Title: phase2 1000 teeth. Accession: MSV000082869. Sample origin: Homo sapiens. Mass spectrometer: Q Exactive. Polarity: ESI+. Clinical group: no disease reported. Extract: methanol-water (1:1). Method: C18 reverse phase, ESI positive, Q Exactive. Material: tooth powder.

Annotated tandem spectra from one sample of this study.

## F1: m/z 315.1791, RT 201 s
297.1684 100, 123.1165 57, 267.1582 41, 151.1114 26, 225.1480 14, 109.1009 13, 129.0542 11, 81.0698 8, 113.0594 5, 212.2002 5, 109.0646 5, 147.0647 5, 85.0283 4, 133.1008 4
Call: Ion formula C16H27O6+; adduct and structure open. (p = 0.93)

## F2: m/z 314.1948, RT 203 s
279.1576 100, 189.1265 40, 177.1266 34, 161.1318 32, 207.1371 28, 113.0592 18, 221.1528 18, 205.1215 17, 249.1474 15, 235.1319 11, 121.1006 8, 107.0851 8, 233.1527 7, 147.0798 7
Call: Ion formula C16H28NO5+; adduct and structure open. (p = 0.99)

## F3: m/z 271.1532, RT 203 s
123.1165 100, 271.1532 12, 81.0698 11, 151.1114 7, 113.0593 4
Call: Ion formula C14H23O5+; adduct and structure open. (p = 0.98)
